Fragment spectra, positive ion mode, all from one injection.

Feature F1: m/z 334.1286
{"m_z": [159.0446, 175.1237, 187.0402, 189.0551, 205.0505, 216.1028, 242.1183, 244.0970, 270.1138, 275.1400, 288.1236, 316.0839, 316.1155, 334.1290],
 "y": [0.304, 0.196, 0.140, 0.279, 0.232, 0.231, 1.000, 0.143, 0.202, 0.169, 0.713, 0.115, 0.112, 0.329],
 "ann": ["C10H7O2+ (loss of C7H13NO4)", "", "C11H7O3+ (loss of C6H13NO3)", "C11H9O3+ (loss of C6H11NO3)", "C11H9O4+ (loss of C6H11NO2)", "C13H14NO2+ (loss of C4H6O4)", "C15H16NO2+ (loss of C2H4O4)", "C14H14NO3+ (loss of C3H6O3)", "C16H16NO3+ (loss of CH2O2 + H2O)", "", "C16H18NO4+ (loss of CH2O2)", "", "", "precursor"]}
Assignment: C17H20NO6+; most likely C17H19NO6 as [M+H]+. No structure assigned. Class: Carboxylic acids and derivatives. Retention 8.8 min.

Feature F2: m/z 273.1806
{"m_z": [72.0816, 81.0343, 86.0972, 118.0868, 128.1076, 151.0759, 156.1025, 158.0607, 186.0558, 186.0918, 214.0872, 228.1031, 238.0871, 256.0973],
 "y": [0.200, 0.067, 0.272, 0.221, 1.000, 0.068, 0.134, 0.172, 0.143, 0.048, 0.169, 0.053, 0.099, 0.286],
 "ann": ["C4H10N+", "C5H5O+ (loss of C8H20N2O3)", "C5H12N+ (loss of C8H13NO4)", "C5H12NO2+ (loss of C8H13NO2)", "C7H14NO+ (loss of C6H11NO3)", "", "C8H14NO2+ (loss of C5H11NO2)", "", "", "", "", "", "", ""]}
Assignment: C13H25N2O4+; most likely C13H24N2O4 as [M+H]+. No structure assigned. Retention 8.8 min.

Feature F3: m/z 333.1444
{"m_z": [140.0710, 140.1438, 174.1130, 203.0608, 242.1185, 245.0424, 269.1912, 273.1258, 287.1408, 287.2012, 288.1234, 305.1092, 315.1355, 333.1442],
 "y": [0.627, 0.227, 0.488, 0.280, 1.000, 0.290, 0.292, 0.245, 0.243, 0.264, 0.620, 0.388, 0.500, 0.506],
 "ann": ["C7H10NO2+ (loss of C10H11NO3)", "", "C8H16NO3+ (loss of C9H5NO2)", "", "C15H16NO2+ (loss of C2H5NO3)", "", "", "", "C16H19N2O3+ (loss of CH2O2)", "", "C16H18NO4+ (loss of CH3NO)", "", "C17H19N2O4+ (loss of H2O)", "precursor"]}
Assignment: Best ion formula, uncertain: C17H21N2O5+. Retention 8.9 min.

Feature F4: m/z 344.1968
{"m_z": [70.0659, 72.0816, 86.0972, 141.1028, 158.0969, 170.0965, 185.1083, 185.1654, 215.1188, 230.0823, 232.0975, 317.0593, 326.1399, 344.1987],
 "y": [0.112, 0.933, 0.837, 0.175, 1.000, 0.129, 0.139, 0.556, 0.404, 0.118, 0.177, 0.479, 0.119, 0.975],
 "ann": ["C4H8N+", "C4H10N+", "C5H12N+", "C7H13N2O+", "C11H12N+ (loss of C8H14N2O3)", "C12H12N+ (loss of C7H14N2O3)", "C12H13N2+ (loss of C7H13NO3)", "C10H21N2O+ (loss of C9H5NO2)", "C13H15N2O+ (loss of C6H11NO2)", "C13H12NO3+ (loss of C6H14N2)", "C13H14NO3+ (loss of C6H12N2)", "", "", "precursor"]}
Assignment: Best ion formula, uncertain: C19H26N3O3+. Another ion of the same compound would help confirm this. Retention 8.8 min.

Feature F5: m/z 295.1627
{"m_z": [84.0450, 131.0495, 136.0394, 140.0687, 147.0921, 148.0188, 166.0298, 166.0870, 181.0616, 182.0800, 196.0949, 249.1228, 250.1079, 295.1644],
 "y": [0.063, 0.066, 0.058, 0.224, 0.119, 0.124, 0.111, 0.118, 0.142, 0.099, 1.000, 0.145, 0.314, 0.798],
 "ann": ["C4H6NO+", "C9H7O+ (loss of C4H17N2NaO3)", "C7H6NO2+ (loss of C6H18NNaO2)", "C5H11NNaO2+ (loss of C8H13NO2)", "C9H11N2+ (loss of C4H13NaO4)", "", "", "C9H12NO2+ (loss of C4H12NNaO2)", "", "C7H13NNaO3+ (loss of C6H11NO)", "C8H15NNaO3+ (loss of C5H9NO)", "C11H18N2NaO3+ (loss of C2H6O)", "", "precursor"]}
Assignment: C13H24N2NaO4+; most likely C13H24N2O4 as [M+Na]+. No structure assigned. Another ion of the same compound would help confirm this. Retention 8.8 min.

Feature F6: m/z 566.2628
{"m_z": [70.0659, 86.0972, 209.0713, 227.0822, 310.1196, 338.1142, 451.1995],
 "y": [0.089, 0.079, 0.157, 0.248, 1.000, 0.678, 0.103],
 "ann": ["C4H8N+", "C5H12N+", "C13H9N2O+", "C13H11N2O2+", "C17H16N3O3+", "C18H16N3O4+", "C24H27N4O5+ (loss of C5H9NO2)"]}
Assignment: C29H36N5O7+; most likely C29H35N5O7 as [M+H]+. No structure assigned. Class: Carboxylic acids and derivatives. Retention 8.8 min.
Ranked candidates for C29H35N5O7 [M+H]+: Cc1nc(C(=O)NC(CCC(=O)O)C(=O)NC(CC(C)C)C(=O)N2CCCC2C(=O)O)cc2c1[nH]c1ccccc12 (in silico): 0.07; CCC(C)C(NC(=O)C(CCC(=O)O)NC(=O)c1cc2c([nH]c3ccccc32)c(C)n1)C(=O)N1CCCC1C(=O)O (in silico): 0.07; not listed: 0.86

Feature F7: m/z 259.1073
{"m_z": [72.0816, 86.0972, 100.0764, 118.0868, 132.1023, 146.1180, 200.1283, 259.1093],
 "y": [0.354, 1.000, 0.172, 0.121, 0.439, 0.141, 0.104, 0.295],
 "ann": ["C4H10N+ (loss of C10H5NO3)", "", "C5H10NO+ (loss of C9H5NO2)", "", "", "", "", "precursor"]}
Assignment: The ion is best explained as C14H15N2O3+. Retention 8.8 min.

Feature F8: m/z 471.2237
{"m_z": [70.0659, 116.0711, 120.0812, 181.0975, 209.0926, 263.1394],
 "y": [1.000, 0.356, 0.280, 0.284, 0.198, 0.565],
 "ann": ["C4H8N+", "C5H10NO2+", "C8H10N+", "C9H13N2O2+", "C10H13N2O3+", "C14H19N2O3+"]}
Assignment: C24H31N4O6+; most likely C24H30N4O6 as [M+H]+. No structure assigned. Class: Polypeptides. Retention 8.7 min.
Ranked candidates: O=C1CCC(C(=O)N2CCCC2C(=O)NC(Cc2ccccc2)C(=O)N2CCCC2C(=O)O)N1 as [M+H]+ (in silico): 0.07; O=C1CCC(C(=O)N2CCCC2C(=O)N2CCCC2C(=O)NC(Cc2ccccc2)C(=O)O)N1 as [M+H]+ (in silico): 0.05; NC(CCC(=O)O)C(=O)N1CCCC1C(=O)NC(Cc1ccccc1)C(=O)N1CCCC1C(=O)O as [M+H-H2O]+ (in silico): 0.03; not listed: 0.85

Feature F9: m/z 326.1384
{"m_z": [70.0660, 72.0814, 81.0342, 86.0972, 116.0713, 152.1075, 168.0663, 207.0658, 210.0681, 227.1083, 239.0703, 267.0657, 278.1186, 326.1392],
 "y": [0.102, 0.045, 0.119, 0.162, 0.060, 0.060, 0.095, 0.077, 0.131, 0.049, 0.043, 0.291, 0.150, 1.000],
 "ann": ["C4H8N+", "C4H10N+", "C5H5O+", "C5H12N+", "C5H10NO2+", "C9H14NO+ (loss of C10H6O3)", "C8H10NO3+ (loss of C11H10O)", "C11H11O4+ (loss of C8H9N)", "C14H10O2+•", "C15H15O2+ (loss of C4H5NO2)", "", "C16H11O4+ (loss of C3H9N)", "C18H16NO2+ (loss of CH4O2)", "precursor"]}
Assignment: Ion formula C19H20NO4+; adduct and structure open. Retention 8.9 min.

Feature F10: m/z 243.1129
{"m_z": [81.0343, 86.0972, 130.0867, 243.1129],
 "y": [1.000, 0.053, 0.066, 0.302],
 "ann": ["C5H5O+ (loss of C9H10N2O)", "", "", "precursor"]}
Assignment: Ion formula C14H15N2O2+; adduct and structure open. Retention 8.7 min.

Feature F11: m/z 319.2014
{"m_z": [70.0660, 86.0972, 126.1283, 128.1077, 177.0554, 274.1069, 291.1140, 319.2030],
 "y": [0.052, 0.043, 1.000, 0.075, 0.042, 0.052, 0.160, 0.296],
 "ann": ["C4H8N+", "C5H12N+", "C8H16N+ (loss of C10H11NO3)", "C7H14NO+ (loss of C11H13NO2)", "C10H9O3+ (loss of C8H18N2)", "", "", "precursor"]}
Assignment: C18H27N2O3+; most likely C18H26N2O3 as [M+H]+. No structure assigned. Retention 8.8 min.

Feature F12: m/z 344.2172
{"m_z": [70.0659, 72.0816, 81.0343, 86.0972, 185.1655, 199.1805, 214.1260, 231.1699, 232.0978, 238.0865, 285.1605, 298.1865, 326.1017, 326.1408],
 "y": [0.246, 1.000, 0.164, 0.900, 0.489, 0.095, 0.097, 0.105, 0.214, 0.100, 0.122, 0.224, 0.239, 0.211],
 "ann": ["C4H8N+", "C4H10N+", "C5H5O+", "C5H12N+", "C10H21N2O+ (loss of C6H9NO4)", "C11H23N2O+ (loss of C5H7NO4)", "", "", "", "", "", "", "", ""]}
Assignment: C16H30N3O5+; most likely C16H29N3O5 as [M+H]+. No structure assigned. Retention 8.7 min.

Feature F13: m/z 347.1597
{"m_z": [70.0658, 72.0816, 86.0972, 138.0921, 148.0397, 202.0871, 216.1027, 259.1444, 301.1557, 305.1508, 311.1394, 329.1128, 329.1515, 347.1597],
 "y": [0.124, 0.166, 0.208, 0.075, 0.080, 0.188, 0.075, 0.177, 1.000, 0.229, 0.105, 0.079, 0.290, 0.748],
 "ann": ["C4H8N+", "C4H10N+", "C5H12N+", "C8H12NO+", "C8H6NO2+ (loss of C10H17NO3)", "C12H12NO2+ (loss of C6H11NO3)", "C13H14NO2+ (loss of C5H9NO3)", "C15H19N2O2+ (loss of C3H4O3)", "C17H21N2O3+ (loss of CH2O2)", "C16H21N2O4+ (loss of C2H2O)", "C18H19N2O3+ (loss of 2 H2O)", "", "C18H21N2O4+ (loss of H2O)", "precursor"]}
Assignment: C18H23N2O5+; most likely C18H22N2O5 as [M+H]+. No structure assigned. Retention 8.7 min.

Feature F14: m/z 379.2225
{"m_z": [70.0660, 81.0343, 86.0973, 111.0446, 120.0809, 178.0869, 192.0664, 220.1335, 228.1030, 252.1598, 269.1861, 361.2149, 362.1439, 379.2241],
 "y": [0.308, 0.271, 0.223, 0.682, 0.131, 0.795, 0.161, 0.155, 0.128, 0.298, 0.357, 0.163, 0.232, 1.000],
 "ann": ["C4H8N+", "C5H5O+", "C5H12N+", "C6H7O2+", "C8H10N+", "C10H12NO2+", "C10H10NO3+ (loss of C10H21NO2)", "C13H18NO2+ (loss of C7H13NO3)", "", "C14H22NO3+ (loss of C6H9NO2)", "", "C20H29N2O4+ (loss of H2O)", "", "precursor"]}
Assignment: Ion formula C20H31N2O5+; adduct and structure open. Retention 8.8 min.

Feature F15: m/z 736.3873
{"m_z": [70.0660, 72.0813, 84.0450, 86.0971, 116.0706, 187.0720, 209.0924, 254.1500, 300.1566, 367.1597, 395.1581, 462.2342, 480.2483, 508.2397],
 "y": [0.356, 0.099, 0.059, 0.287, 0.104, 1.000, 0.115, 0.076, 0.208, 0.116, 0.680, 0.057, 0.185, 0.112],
 "ann": ["C4H8N+", "C4H10N+", "C4H6NO+", "C5H12N+", "C5H10NO2+", "C7H11N2O4+", "C10H13N2O3+", "", "C13H22N3O5+", "C11H23N6O8+", "", "", "C22H34N5O7+", ""]}
Assignment: C34H54N7O11+; most likely C34H53N7O11 as [M+H]+. No structure assigned. Retention 8.8 min.

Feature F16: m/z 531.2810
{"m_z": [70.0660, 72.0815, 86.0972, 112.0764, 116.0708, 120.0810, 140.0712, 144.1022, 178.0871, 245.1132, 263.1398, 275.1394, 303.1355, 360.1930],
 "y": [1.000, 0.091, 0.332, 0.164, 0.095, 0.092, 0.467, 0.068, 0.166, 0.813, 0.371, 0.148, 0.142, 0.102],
 "ann": ["C4H8N+", "C4H10N+", "C5H12N+", "C6H10NO+", "C5H10NO2+", "C8H10N+", "C7H10NO2+", "C7H14NO2+", "C10H12NO2+", "", "C14H19N2O3+", "C15H19N2O3+", "C16H19N2O4+", "C19H26N3O4+ (loss of C8H13NO3)"]}
Assignment: C27H39N4O7+; most likely C27H38N4O7 as [M+H]+. No structure assigned. Retention 8.8 min.

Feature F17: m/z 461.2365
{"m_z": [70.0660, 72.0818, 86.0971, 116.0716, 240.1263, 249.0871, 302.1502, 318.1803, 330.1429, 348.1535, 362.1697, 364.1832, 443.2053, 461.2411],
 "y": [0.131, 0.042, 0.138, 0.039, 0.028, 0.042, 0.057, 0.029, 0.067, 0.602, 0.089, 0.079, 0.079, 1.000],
 "ann": ["C4H8N+", "C4H10N+", "C5H12N+", "C5H10NO2+", "", "", "", "C15H25N3NaO3+ (loss of C6H9NO3)", "C15H21N3NaO4+ (loss of C6H13NO2)", "C15H23N3NaO5+ (loss of C6H11NO)", "C16H25N3NaO5+ (loss of C5H9NO)", "", "", "precursor"]}
Assignment: C21H34N4NaO6+; most likely C21H34N4O6 as [M+Na]+. No structure assigned. Retention 8.7 min.

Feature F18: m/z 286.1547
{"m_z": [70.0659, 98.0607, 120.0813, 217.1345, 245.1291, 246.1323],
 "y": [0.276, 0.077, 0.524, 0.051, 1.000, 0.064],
 "ann": ["C4H8N+", "C5H8NO+ (loss of C11H12N2O)", "C8H10N+ (loss of C8H10N2O2)", "C13H17N2O+ (loss of C3H3NO)", "C14H17N2O2+ (loss of C2H3N)", ""]}
Assignment: Best ion formula, uncertain: C16H20N3O2+. Retention 8.8 min.

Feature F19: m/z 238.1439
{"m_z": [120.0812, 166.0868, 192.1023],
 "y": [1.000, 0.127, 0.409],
 "ann": ["C8H10N+ (loss of C5H10O3)", "C9H12NO2+ (loss of C4H8O)", "C11H14NO2+ (loss of C2H6O)"]}
Assignment: C13H20NO3+; most likely C13H19NO3 as [M+H]+. No structure assigned. Retention 8.8 min.

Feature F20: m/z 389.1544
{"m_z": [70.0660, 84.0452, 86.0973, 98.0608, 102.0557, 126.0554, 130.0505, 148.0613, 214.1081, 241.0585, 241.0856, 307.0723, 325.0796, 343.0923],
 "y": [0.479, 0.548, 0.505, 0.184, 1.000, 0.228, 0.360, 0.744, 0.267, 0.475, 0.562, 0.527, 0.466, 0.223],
 "ann": ["C4H8N+", "C4H6NO+", "C5H12N+", "C5H8NO+", "C4H8NO2+", "C6H8NO2+", "C5H8NO3+", "C5H10NO4+", "C10H16NO4+ (loss of C6H9NO5)", "C10H11NO6+•", "", "", "C14H15NO8+•", "C14H17NO9+•"]}
Assignment: C16H25N2O9+; most likely C16H24N2O9 as [M+H]+. No structure assigned. Retention 8.9 min.

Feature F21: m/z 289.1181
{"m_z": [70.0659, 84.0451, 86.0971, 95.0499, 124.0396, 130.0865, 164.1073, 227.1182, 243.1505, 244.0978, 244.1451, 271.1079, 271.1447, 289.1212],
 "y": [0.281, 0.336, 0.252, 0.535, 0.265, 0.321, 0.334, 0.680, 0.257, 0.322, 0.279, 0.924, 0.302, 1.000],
 "ann": ["C4H8N+", "C4H6NO+", "C5H12N+", "C6H7O+ (loss of C9H10N2O3)", "C6H6NO2+ (loss of C9H11NO2)", "C6H12NO2+ (loss of C9H5NO2)", "C10H14NO+ (loss of C5H3NO3)", "C14H15N2O+ (loss of CH2O3)", "", "C14H14NO3+ (loss of CH3NO)", "", "C15H15N2O3+ (loss of H2O)", "", "precursor"]}
Assignment: C15H17N2O4+; most likely C15H16N2O4 as [M+H]+. No structure assigned. Retention 8.6 min.

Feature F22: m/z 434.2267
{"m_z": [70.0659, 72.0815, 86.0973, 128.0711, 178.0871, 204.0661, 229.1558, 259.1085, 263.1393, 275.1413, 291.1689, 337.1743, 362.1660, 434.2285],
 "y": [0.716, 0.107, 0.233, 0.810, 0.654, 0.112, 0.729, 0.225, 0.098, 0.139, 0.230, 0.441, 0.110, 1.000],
 "ann": ["C4H8N+", "C4H10N+", "C5H12N+", "C6H10NO2+", "C10H12NO2+", "C11H10NO3+", "C11H21N2O3+", "C14H15N2O3+ (loss of C8H17NO3)", "C14H19N2O3+ (loss of C8H13NO3)", "C15H19N2O3+ (loss of C7H13NO3)", "", "", "", "precursor"]}
Assignment: C22H32N3O6+; most likely C22H31N3O6 as [M+H]+. No structure assigned. Retention 8.8 min.

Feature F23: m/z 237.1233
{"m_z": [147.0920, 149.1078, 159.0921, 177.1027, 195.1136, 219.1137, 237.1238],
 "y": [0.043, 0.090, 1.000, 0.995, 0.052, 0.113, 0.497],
 "ann": ["C9H11N2+ (loss of C3H6O3)", "C9H13N2+ (loss of C3H4O3)", "C10H11N2+ (loss of C2H6O3)", "C10H13N2O+ (loss of C2H4O2)", "C10H15N2O2+ (loss of C2H2O)", "C12H15N2O2+ (loss of H2O)", "precursor"]}
Assignment: Ion formula C12H17N2O3+; adduct and structure open. Retention 8.7 min.

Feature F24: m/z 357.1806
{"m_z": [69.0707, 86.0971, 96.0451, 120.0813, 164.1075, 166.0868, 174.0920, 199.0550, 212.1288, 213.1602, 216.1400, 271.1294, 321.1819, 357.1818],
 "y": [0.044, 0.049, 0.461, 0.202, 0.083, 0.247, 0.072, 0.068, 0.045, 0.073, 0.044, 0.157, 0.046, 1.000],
 "ann": ["C5H9+", "C5H12N+", "C5H6NO+", "C8H10N+", "C10H14NO+ (loss of C10H11NO3)", "C9H12NO2+ (loss of C11H13NO2)", "C11H12NO+ (loss of C9H13NO3)", "", "C11H18NO3+ (loss of C9H7NO)", "", "C14H18NO+ (loss of C6H7NO3)", "", "", "precursor"]}
Assignment: Ion formula C20H25N2O4+; adduct and structure open. Retention 8.7 min.

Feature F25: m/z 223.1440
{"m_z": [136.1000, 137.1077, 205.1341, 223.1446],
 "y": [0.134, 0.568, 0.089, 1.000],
 "ann": ["C8H12N2+•", "C8H13N2+ (loss of C4H6O2)", "C12H17N2O+ (loss of H2O)", "precursor"]}
Assignment: Ion formula C12H19N2O2+; adduct and structure open. Retention 8.8 min.

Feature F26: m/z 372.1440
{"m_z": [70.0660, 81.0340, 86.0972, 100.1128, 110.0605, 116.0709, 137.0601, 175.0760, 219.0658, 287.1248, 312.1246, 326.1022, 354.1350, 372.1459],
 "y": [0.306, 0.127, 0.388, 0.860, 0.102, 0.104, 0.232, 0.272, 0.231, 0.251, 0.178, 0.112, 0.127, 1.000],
 "ann": ["C4H8N+", "C5H5O+", "C5H12N+", "C6H14N+", "C6H8NO+", "C5H10NO2+", "C8H9O2+", "C11H11O2+ (loss of C9H11NO4)", "C12H11O4+ (loss of C8H11NO2)", "", "C18H18NO4+ (loss of C2H4O2)", "", "C20H20NO5+ (loss of H2O)", "precursor"]}
Assignment: C20H22NO6+; most likely C20H21NO6 as [M+H]+. No structure assigned. Retention 8.7 min.

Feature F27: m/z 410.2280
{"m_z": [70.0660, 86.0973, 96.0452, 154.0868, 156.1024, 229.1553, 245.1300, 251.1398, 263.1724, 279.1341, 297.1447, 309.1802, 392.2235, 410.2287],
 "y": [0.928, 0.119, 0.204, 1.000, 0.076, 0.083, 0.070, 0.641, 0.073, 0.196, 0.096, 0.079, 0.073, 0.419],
 "ann": ["C4H8N+", "C5H12N+", "C5H6NO+", "C8H12NO2+", "C8H14NO2+", "C11H21N2O3+ (loss of C9H11NO3)", "C14H17N2O2+ (loss of C6H15NO4)", "C13H19N2O3+ (loss of C7H13NO3)", "", "C14H19N2O4+ (loss of C6H13NO2)", "C14H21N2O5+ (loss of C6H11NO)", "", "", "precursor"]}
Assignment: C20H32N3O6+; most likely C20H31N3O6 as [M+H]+. No structure assigned. Retention 8.8 min.

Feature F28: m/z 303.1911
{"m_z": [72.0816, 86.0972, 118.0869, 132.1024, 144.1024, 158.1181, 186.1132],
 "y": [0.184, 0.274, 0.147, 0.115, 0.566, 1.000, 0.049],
 "ann": ["C4H10N+", "C5H12N+", "C5H12NO2+ (loss of C9H15NO3)", "C6H14NO2+ (loss of C8H13NO3)", "C7H14NO2+ (loss of C7H13NO3)", "C8H16NO2+ (loss of C6H11NO3)", "C9H16NO3+ (loss of C5H11NO2)"]}
Assignment: C14H27N2O5+; most likely C14H26N2O5 as [M+H]+. No structure assigned. Retention 8.9 min.

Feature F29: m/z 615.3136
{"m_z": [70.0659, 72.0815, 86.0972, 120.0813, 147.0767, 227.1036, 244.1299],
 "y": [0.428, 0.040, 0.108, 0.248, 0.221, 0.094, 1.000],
 "ann": ["C4H8N+", "C4H10N+", "C5H12N+", "C8H10N+", "C5H11N2O3+", "C10H15N2O4+", "C10H18N3O4+"]}
Assignment: Ion formula C30H43N6O8+; adduct and structure open. Retention 8.8 min.

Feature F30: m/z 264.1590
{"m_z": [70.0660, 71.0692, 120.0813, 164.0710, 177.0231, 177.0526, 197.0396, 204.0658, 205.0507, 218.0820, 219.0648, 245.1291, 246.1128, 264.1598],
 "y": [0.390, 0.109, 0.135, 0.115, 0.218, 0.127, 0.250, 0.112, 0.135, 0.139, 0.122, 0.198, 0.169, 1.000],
 "ann": ["C4H8N+ (loss of C11H14O3)", "", "C8H10N+ (loss of C7H12O3)", "C9H10NO2+ (loss of C6H12O)", "", "", "", "", "", "", "", "", "", "precursor"]}
Assignment: Ion formula C15H22NO3+; adduct and structure open. Retention 8.8 min.

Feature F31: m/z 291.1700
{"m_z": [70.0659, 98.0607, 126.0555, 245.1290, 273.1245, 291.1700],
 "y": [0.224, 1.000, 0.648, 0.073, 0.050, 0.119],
 "ann": ["C4H8N+", "C5H8NO+ (loss of C11H15NO2)", "C6H8NO2+ (loss of C10H15NO)", "C14H17N2O2+ (loss of C2H6O)", "", "precursor"]}
Assignment: Ion formula C16H23N2O3+; adduct and structure open. Retention 8.9 min.

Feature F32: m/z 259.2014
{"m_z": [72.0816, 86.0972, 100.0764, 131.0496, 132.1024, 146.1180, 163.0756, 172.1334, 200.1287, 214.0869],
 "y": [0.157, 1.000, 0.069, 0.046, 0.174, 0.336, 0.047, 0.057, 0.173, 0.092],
 "ann": ["C4H10N+ (loss of C9H17NO3)", "C5H12N+ (loss of C8H15NO3)", "C5H10NO+ (loss of C8H17NO2)", "C9H7O+ (loss of C4H20N2O2)", "C6H14NO2+ (loss of C7H13NO)", "C7H16NO2+ (loss of C6H11NO)", "", "C9H18NO2+ (loss of C4H9NO)", "C10H18NO3+ (loss of C3H9N)", ""]}
Assignment: C13H27N2O3+; most likely C13H26N2O3 as [M+H]+. No structure assigned. Retention 8.7 min.

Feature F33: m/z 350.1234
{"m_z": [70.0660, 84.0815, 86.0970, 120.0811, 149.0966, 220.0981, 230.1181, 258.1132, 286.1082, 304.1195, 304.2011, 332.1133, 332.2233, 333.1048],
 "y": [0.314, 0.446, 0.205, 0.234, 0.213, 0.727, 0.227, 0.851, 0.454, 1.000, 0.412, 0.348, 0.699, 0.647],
 "ann": ["C4H8N+", "C5H10N+", "C5H12N+", "C8H10N+", "C10H13O+", "C12H14NO3+ (loss of C5H6O4)", "C14H16NO2+ (loss of C3H4O5)", "C15H16NO3+ (loss of C2H4O4)", "C16H16NO4+ (loss of CH2O2 + H2O)", "C16H18NO5+ (loss of CH2O2)", "", "C17H18NO6+ (loss of H2O)", "", ""]}
Assignment: Ion formula C17H20NO7+; adduct and structure open. Retention 8.8 min.

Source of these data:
Source given for the study: cereal vinegar sediment (food)
Acquired on: Q Exactive HF-X
Preparation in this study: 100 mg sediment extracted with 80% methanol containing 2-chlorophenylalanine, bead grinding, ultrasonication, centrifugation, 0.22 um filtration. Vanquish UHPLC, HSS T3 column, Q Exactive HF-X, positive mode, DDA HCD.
This injection: extract: 80% methanol; material: cereal vinegar sediment; method: positive mode, HSS T3, Q Exactive HF-X
Study: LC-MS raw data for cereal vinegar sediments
Keywords: cereal vinegar sediment, LC-MS
Accession: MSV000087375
